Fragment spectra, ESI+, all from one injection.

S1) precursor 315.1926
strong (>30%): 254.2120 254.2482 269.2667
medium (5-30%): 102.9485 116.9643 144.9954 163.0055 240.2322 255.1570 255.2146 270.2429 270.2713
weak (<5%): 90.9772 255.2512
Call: Not annotated. Elutes at 4457 s.

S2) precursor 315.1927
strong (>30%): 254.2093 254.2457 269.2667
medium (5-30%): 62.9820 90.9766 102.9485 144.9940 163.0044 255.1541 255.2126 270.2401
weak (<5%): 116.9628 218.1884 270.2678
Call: No annotation. Elutes at 4501 s.

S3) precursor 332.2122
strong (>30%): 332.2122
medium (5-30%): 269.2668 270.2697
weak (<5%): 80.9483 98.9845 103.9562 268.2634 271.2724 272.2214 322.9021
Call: Not annotated. Elutes at 4478 s.

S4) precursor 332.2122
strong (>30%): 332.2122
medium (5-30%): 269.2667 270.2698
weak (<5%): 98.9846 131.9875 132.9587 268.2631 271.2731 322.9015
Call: No confident match or formula. Elutes at 4472 s.

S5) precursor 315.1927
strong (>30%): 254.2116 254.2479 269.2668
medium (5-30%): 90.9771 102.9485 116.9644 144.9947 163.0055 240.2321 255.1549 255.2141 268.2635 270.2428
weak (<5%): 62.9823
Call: Unassigned. Elutes at 4424 s.

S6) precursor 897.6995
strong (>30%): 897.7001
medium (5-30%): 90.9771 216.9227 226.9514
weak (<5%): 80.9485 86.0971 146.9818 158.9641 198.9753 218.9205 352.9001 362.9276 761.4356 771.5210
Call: Unknown. Elutes at 4424 s.

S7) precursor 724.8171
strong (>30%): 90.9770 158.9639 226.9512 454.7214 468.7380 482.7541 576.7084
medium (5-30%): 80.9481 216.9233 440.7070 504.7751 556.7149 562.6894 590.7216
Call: No annotation. Elutes at 4490 s.

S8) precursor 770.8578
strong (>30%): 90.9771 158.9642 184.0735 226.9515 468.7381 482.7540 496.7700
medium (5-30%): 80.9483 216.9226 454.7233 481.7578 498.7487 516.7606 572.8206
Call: No annotation. Elutes at 4426 s.

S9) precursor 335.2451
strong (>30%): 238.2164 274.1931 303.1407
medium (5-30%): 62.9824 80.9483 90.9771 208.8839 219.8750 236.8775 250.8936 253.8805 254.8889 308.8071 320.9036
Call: No confident match or formula. Elutes at 4438 s.

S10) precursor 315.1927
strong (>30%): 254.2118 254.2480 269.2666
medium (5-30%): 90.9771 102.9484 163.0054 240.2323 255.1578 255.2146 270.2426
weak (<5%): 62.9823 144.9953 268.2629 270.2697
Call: No annotation. Elutes at 4446 s.

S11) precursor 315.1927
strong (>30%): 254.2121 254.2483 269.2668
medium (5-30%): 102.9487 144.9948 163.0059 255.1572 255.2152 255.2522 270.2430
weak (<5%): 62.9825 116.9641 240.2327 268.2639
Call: Unassigned. Elutes at 4485 s.

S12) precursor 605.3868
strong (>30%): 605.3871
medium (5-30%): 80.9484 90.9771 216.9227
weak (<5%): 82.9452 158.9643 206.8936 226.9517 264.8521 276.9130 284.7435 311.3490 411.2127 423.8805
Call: Not annotated. Elutes at 4463 s.

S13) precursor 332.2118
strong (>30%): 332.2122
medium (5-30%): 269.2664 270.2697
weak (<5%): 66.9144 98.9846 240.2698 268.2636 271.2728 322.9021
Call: No annotation. Elutes at 4511 s.

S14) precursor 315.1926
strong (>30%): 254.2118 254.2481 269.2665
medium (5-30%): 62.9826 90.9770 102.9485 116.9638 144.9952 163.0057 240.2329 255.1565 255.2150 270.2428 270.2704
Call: No annotation. Elutes at 4430 s.

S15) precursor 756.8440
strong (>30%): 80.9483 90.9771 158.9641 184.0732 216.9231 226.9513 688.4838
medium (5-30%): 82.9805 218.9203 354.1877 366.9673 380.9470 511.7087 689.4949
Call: No confident match or formula. Elutes at 4501 s.

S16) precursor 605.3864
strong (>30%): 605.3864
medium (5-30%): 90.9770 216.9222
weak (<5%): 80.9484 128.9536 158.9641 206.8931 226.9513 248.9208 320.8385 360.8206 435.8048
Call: No annotation. Elutes at 4438 s.

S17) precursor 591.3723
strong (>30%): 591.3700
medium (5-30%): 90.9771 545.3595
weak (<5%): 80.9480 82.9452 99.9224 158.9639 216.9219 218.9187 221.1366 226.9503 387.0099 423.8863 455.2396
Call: Unknown. Elutes at 4502 s.

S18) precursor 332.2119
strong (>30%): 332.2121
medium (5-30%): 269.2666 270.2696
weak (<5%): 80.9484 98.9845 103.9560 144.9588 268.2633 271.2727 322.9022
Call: No confident match or formula. Elutes at 4500 s.

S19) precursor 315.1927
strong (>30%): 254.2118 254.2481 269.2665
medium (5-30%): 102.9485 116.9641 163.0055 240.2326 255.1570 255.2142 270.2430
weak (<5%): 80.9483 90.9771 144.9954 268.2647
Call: No annotation. Elutes at 4490 s.

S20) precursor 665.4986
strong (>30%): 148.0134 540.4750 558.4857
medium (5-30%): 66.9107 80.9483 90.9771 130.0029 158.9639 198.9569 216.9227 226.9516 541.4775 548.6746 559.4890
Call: Unassigned. Elutes at 4474 s.

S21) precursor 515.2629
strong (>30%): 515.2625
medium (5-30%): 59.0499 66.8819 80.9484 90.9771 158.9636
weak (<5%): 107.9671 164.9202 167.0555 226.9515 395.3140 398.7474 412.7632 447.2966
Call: No confident match or formula. Elutes at 4473 s.

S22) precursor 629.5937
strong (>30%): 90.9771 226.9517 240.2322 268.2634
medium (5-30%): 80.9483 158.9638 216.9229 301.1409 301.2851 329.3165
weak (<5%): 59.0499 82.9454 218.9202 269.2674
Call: Unknown. Elutes at 4499 s.

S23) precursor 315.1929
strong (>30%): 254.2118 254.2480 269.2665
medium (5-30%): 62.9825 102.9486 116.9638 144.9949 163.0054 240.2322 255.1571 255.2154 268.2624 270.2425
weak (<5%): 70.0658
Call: No confident match or formula. Elutes at 4468 s.

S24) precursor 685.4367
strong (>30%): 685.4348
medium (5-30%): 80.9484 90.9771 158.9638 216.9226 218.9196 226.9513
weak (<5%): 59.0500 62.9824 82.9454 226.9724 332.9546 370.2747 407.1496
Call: Unknown. Elutes at 4426 s.

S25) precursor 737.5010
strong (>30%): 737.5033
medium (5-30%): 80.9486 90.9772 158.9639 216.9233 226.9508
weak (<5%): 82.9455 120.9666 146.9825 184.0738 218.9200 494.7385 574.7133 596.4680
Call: Unassigned. Elutes at 4435 s.

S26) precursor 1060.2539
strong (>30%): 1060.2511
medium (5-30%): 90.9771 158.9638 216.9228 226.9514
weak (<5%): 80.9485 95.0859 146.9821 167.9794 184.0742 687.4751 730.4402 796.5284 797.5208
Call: Unknown. Elutes at 4450 s.

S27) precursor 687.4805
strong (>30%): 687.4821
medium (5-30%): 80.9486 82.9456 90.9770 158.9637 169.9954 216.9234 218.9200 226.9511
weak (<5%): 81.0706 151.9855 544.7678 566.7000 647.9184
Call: Unknown. Elutes at 4462 s.

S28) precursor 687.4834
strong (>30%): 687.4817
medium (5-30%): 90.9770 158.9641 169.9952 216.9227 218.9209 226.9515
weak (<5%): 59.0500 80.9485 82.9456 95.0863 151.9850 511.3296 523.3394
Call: Not annotated. Elutes at 4448 s.

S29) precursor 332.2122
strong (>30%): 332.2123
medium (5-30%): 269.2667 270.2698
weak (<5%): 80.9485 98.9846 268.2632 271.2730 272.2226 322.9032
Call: No confident match or formula. Elutes at 4433 s.

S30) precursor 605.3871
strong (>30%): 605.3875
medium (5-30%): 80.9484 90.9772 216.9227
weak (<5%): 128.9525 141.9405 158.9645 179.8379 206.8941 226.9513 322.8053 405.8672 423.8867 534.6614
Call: No annotation. Elutes at 4477 s.

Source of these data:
Sample origin: Bathymodiolus childressi
MS platform: Q Exactive
Preparation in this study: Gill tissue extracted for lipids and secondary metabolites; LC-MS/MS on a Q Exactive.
Material: gill tissue
Title: Bathymodiolus comp
